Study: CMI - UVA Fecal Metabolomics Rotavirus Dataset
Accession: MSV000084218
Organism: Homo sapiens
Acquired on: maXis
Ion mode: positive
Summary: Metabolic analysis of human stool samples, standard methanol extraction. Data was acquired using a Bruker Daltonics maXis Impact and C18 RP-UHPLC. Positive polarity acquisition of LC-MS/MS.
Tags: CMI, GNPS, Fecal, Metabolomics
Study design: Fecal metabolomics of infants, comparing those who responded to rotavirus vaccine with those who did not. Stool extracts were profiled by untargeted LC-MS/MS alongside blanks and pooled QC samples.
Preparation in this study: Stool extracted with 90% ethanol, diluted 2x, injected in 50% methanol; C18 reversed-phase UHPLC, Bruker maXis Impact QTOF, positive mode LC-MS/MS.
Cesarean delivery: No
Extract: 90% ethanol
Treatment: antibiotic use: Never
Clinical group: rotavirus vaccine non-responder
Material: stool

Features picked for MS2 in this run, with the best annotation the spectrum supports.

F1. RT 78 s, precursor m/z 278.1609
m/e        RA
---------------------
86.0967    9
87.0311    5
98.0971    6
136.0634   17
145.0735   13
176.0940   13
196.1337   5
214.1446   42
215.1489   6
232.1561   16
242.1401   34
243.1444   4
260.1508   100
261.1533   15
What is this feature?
Assigned ions: 260.1508 C12H22NO5+, 242.1401 C12H20NO4+, 232.1561 C11H22NO4+, 214.1446 C11H20NO3+. C12H24NO6+; most likely C12H23NO6 as [M+H]+. No structure assigned.

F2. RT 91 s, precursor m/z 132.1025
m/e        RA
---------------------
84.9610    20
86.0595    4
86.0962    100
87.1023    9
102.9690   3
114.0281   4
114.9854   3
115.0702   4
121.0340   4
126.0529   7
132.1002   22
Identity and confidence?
C6H14NO2+; most likely C6H13NO2 as [M+H]+. No structure assigned. Class: Carboxylic acids and derivatives.
Ranked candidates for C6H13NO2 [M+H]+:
Leucine, CC(C)CC(N)C(=O)O: 0.29
Isoleucine, CCC(C)C(N)C(=O)O: 0.07
not listed: 0.64

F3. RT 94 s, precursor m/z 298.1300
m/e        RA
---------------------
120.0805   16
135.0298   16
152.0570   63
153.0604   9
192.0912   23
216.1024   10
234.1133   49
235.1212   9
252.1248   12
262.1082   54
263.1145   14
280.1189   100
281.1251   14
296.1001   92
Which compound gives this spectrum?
Main product ions: 280.1189 C14H18NO5+, 262.1082 C14H16NO4+. C14H20NO6+; most likely C14H19NO6 as [M+H]+. No structure assigned. Class: Carboxylic acids and derivatives.
Ranked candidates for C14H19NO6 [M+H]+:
O=C(O)C(Cc1ccccc1)NCC1(O)OCC(O)C1O: 0.22
O=C(O)C(Cc1ccccc1)NCC(=O)C(O)C(O)CO: 0.10
not listed: 0.68

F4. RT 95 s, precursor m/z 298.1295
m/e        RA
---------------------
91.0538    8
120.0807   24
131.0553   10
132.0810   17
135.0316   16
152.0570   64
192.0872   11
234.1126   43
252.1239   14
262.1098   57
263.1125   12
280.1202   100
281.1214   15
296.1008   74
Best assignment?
Main product ions: 280.1202 C14H18NO5+, 262.1098 C14H16NO4+, 234.1126 C13H16NO3+, 152.0570 C4H10NO5+, 132.0810 C9H10N+, 120.0807 C8H10N+. C14H20NO6+; most likely C14H19NO6 as [M+H]+. No structure assigned. Class: Carboxylic acids and derivatives.
Ranked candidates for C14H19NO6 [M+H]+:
O=C(O)C(Cc1ccccc1)NCC1(O)OCC(O)C1O: 0.22
O=C(O)C(Cc1ccccc1)NCC(=O)C(O)C(O)CO: 0.10
not listed: 0.68

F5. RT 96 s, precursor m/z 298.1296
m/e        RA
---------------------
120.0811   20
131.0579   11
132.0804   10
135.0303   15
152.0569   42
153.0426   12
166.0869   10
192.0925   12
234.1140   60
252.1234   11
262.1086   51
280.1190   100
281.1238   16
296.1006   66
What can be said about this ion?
Peaks explained: 280.1190 C14H18NO5+, 234.1140 C13H16NO3+. C14H20NO6+; most likely C14H19NO6 as [M+H]+. No structure assigned.
Ranked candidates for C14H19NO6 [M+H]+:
O=C(O)C(Cc1ccccc1)NCC1(O)OCC(O)C1O: 0.22
O=C(O)C(Cc1ccccc1)NCC(=O)C(O)C(O)CO: 0.10
not listed: 0.68

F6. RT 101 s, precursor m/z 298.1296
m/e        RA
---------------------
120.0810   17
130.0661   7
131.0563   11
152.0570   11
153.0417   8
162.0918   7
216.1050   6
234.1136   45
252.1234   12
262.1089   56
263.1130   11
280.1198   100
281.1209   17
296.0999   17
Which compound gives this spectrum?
Fragments: 280.1198 C14H18NO5+, 262.1089 C14H16NO4+. C14H20NO6+; most likely C14H19NO6 as [M+H]+. No structure assigned. Class: Carboxylic acids and derivatives.
Ranked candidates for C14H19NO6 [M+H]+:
O=C(O)C(Cc1ccccc1)NCC1(O)OCC(O)C1O: 0.24
O=C(O)C(Cc1ccccc1)NCC(=O)C(O)C(O)CO: 0.19
not listed: 0.57

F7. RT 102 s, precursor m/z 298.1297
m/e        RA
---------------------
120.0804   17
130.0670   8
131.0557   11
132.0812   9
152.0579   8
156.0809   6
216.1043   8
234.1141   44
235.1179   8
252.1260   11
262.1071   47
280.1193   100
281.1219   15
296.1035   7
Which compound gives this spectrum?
Peaks explained: 280.1193 C14H18NO5+, 262.1071 C14H16NO4+. Level 3: related to the [M+H]+ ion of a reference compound, O=CC(NC(Cc1ccccc1)C(=O)O)C(O)C(O)C(O)CO, with -CH2O (-30.0106 Da). Ion C14H20NO6+, neutral C14H19NO6. Treat the relationship as a lead only.

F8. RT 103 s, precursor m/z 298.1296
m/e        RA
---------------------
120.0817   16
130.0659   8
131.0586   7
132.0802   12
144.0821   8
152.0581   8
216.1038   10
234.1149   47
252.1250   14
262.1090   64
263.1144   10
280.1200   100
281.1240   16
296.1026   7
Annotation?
Peaks explained: 280.1200 C14H18NO5+, 262.1090 C14H16NO4+. C14H20NO6+; most likely C14H19NO6 as [M+H]+. No structure assigned. Class: Carboxylic acids and derivatives.
Ranked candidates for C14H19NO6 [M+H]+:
O=C(O)C(Cc1ccccc1)NCC1(O)OCC(O)C1O: 0.24
O=C(O)C(Cc1ccccc1)NCC(=O)C(O)C(O)CO: 0.19
not listed: 0.57

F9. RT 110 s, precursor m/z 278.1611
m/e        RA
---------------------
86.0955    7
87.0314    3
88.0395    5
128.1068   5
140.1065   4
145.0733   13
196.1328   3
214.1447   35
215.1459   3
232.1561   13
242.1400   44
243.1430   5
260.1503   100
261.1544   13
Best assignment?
Fragment formulas: 260.1503 C12H22NO5+, 242.1400 C12H20NO4+, 232.1561 C11H22NO4+, 214.1447 C11H20NO3+, 128.1068 C7H14NO+. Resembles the [M+H]+ spectrum of a known compound (CC(C)CC(NC(C=O)C(O)C(O)C(O)CO)C(=O)O, m/z 294.1547); the precursor differs by -O. Ion C12H24NO6+, neutral C12H23NO6. The scaffold is a hypothesis.

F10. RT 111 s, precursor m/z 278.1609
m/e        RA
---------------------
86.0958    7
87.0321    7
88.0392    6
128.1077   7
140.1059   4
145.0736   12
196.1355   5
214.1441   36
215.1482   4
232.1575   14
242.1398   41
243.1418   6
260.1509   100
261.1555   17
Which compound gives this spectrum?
Main product ions: 260.1509 C12H22NO5+, 242.1398 C12H20NO4+, 214.1441 C11H20NO3+, 128.1077 C7H14NO+, 88.0392 C3H6NO2+, 86.0958 C5H12N+. C12H24NO6+; most likely C12H23NO6 as [M+H]+. No structure assigned.

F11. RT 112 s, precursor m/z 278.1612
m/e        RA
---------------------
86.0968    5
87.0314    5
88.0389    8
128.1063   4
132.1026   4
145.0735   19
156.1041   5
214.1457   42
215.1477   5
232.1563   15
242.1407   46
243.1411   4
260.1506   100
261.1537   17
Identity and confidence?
C12H24NO6+; most likely C12H23NO6 as [M+H]+. No structure assigned.

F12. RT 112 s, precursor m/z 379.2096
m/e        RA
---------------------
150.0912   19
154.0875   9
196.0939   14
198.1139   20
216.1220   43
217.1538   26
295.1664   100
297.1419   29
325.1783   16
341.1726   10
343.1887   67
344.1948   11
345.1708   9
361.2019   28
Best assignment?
C16H31N2O8+; most likely C16H30N2O8 as [M+H]+. No structure assigned. Class: Carboxylic acids and derivatives.
Ranked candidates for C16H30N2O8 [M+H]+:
CC(C)C(NC(=O)C(NCC(=O)C(O)C(O)C(O)CO)C(C)C)C(=O)O (in silico): 0.15
CC(C)C(NC(=O)C(NCC1(O)OCC(O)C(O)C1O)C(C)C)C(=O)O (in silico): 0.04
not listed: 0.81

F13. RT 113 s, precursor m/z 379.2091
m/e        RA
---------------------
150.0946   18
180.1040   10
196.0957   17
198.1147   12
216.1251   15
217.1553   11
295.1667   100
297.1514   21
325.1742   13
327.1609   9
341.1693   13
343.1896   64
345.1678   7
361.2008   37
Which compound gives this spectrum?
Main product ions: 343.1896 C16H27N2O6+, 295.1667 C15H23N2O4+, 216.1251 C10H18NO4+. C16H31N2O8+; most likely C16H30N2O8 as [M+H]+. No structure assigned.
Ranked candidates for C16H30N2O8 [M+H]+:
CC(C)C(NC(=O)C(NCC(=O)C(O)C(O)C(O)CO)C(C)C)C(=O)O (in silico): 0.15
CC(C)C(NC(=O)C(NCC1(O)OCC(O)C(O)C1O)C(C)C)C(=O)O (in silico): 0.04
not listed: 0.81

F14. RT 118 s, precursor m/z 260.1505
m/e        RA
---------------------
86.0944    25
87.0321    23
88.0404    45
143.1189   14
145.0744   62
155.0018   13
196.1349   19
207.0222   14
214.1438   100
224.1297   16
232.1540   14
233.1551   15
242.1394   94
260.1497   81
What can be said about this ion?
Ion formula C12H22NO5+; adduct and structure open. Class: Carboxylic acids and derivatives.

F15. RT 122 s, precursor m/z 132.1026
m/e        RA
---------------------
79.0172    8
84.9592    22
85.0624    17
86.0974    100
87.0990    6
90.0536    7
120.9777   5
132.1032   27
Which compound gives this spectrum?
C6H14NO2+; most likely C6H13NO2 as [M+H]+. No structure assigned. Class: Carboxylic acids and derivatives.
Ranked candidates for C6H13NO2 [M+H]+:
Leucine, CC(C)CC(N)C(=O)O: 0.30
Isoleucine, CCC(C)C(N)C(=O)O: 0.06
not listed: 0.64

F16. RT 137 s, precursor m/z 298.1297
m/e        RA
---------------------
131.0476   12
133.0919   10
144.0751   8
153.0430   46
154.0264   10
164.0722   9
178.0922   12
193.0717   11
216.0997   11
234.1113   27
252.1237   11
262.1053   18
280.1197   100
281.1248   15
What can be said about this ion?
Fragment formulas: 280.1197 C14H18NO5+, 252.1237 C13H18NO4+. Ion formula C14H20NO6+; adduct and structure open.

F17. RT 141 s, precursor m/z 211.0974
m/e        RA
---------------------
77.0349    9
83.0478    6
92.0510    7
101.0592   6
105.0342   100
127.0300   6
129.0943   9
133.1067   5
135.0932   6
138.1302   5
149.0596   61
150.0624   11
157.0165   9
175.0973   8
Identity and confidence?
C11H15O4+; most likely C11H14O4 as [M+H]+. No structure assigned.
Ranked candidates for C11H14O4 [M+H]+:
2-(2-Hydroxyethoxy)ethyl benzoate, O=C(OCCOCCO)c1ccccc1: 0.38
2-(methoxymethoxy)ethyl benzoate, COCOCCOC(=O)c1ccccc1: 0.18
not listed: 0.44

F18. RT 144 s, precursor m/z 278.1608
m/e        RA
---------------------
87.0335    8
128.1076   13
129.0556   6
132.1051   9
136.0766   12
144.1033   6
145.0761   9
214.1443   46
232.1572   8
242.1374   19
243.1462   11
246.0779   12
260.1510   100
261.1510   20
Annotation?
Assigned ions: 260.1510 C12H22NO5+, 214.1443 C11H20NO3+. C12H24NO6+; most likely C12H23NO6 as [M+H]+. No structure assigned.

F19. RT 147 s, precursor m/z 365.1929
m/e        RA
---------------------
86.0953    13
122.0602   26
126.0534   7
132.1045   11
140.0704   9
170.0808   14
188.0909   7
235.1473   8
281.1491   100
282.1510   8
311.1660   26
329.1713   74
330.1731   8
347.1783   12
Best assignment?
Not annotated.

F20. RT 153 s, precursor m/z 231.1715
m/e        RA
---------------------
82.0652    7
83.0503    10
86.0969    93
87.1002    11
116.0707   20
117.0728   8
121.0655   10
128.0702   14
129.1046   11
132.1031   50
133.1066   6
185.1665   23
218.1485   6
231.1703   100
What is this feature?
Fragments: 185.1665 C10H21N2O+, 132.1031 C6H14NO2+, 128.0702 C6H10NO2+, 121.0655 C8H9O+, 116.0707 C5H10NO2+, 86.0969 C5H12N+. C11H23N2O3+; most likely C11H22N2O3 as [M+H]+. No structure assigned. Class: Carboxylic acids and derivatives.
Ranked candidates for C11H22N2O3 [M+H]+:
Valylleucine, CC(C)CC(NC(=O)C(N)C(C)C)C(=O)O: 0.07
ValylIsoleucine, CCC(C)C(NC(=O)C(N)C(C)C)C(=O)O: 0.07
Leucylvaline, CC(C)CC(N)C(=O)NC(C(=O)O)C(C)C: 0.05
CCCCNCC(=O)NC(C(=O)O)C(C)C: 0.03
2-(5-aminopentanoylamino)-4-methylpentanoic acid, CC(C)CC(NC(=O)CCCCN)C(=O)O: 0.03
not listed: 0.75

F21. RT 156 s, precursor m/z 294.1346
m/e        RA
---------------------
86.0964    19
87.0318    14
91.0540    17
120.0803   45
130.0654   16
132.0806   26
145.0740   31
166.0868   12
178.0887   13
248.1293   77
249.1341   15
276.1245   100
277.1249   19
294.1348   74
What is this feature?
Main product ions: 276.1245 C15H18NO4+, 248.1293 C14H18NO3+, 132.0806 C9H10N+. Ion formula C15H20NO5+; adduct and structure open.

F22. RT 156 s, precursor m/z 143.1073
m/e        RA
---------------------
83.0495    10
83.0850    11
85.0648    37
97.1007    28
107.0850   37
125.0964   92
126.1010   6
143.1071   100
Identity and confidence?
Fragments: 125.0964 C8H13O+, 107.0850 C8H11+, 97.1007 C7H13+, 85.0648 C5H9O+, 83.0850 C6H11+, 83.0495 C5H7O+. C8H15O2+; most likely C8H14O2 as [M+H]+. No structure assigned.

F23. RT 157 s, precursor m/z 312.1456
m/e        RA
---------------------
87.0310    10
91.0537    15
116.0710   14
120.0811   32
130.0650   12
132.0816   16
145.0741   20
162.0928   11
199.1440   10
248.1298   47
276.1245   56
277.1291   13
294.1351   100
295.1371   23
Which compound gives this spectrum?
Main product ions: 294.1351 C15H20NO5+, 276.1245 C15H18NO4+. C15H22NO6+; most likely C15H21NO6 as [M+H]+. No structure assigned.
Ranked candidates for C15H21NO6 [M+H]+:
CC1OC(O)(CNC(Cc2ccccc2)C(=O)O)C(O)C1O (in silico): 0.13
not listed: 0.87

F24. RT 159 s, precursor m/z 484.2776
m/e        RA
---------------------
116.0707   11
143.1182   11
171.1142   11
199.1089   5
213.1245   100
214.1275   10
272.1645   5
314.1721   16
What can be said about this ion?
Peaks explained: 314.1721 C14H24N3O5+, 213.1245 C10H17N2O3+, 199.1089 C9H15N2O3+, 171.1142 C8H15N2O2+, 143.1182 C7H15N2O+, 116.0707 C5H10NO2+. C22H38N5O7+; most likely C22H37N5O7 as [M+H]+. No structure assigned.

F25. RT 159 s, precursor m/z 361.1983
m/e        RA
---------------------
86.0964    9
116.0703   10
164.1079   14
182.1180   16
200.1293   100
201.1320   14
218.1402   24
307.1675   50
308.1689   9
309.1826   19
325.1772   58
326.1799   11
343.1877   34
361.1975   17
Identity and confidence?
Main product ions: 343.1877 C16H27N2O6+, 325.1772 C16H25N2O5+, 307.1675 C16H23N2O4+, 200.1293 C10H18NO3+. C16H29N2O7+; most likely C16H28N2O7 as [M+H]+. No structure assigned.

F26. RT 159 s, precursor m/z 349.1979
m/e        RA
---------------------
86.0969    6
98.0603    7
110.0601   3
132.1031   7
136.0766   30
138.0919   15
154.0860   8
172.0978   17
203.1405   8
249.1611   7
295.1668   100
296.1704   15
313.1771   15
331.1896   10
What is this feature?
Fragments: 313.1771 C15H25N2O5+, 295.1668 C15H23N2O4+, 172.0978 C8H14NO3+, 136.0766 C8H10NO+. C15H29N2O7+ fits the precursor and fragments; [M+H]+ of C15H28N2O7. Structure not assigned.

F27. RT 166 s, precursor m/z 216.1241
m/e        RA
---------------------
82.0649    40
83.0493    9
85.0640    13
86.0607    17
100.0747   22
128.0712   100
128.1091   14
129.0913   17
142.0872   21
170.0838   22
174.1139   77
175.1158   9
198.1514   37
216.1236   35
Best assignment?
Fragments: 174.1139 C8H16NO3+, 142.0872 C7H12NO2+, 129.0913 C7H13O2+, 128.0712 C6H10NO2+, 86.0607 C4H8NO+, 82.0649 C5H8N+. Ion formula C10H18NO4+; adduct and structure open.

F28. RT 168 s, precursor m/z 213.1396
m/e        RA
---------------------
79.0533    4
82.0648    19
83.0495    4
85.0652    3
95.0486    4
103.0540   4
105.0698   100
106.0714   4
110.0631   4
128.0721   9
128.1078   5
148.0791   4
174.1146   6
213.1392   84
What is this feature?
Ion formula C14H17N2+; adduct and structure open.
Ranked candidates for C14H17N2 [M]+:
4-methyl-1-[(3-methylphenyl)methyl]pyridin-1-ium-2-amine, Cc1cccc(C[n+]2ccc(C)cc2N)c1: 0.13
3-methyl-1-[(3-methylphenyl)methyl]pyridin-1-ium-2-amine, Cc1cccc(C[n+]2cccc(C)c2N)c1: 0.11
5-methyl-1-[(3-methylphenyl)methyl]pyridin-1-ium-2-amine, Cc1cccc(C[n+]2cc(C)ccc2N)c1: 0.07
not listed: 0.69

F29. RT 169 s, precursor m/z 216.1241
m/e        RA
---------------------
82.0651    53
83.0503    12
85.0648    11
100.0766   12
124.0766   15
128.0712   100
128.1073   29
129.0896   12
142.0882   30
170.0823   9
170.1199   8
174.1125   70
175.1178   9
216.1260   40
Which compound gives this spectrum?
Main product ions: 174.1125 C8H16NO3+, 128.0712 C6H10NO2+, 82.0651 C5H8N+. Ion formula C10H18NO4+; adduct and structure open.

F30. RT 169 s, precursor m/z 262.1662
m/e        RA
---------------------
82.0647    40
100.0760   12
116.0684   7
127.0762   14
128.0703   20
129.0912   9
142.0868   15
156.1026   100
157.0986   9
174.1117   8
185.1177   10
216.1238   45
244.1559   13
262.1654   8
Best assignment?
Fragment formulas: 216.1238 C10H18NO4+, 156.1026 C8H14NO2+. C12H24NO5+; most likely C12H23NO5 as [M+H]+. No structure assigned.
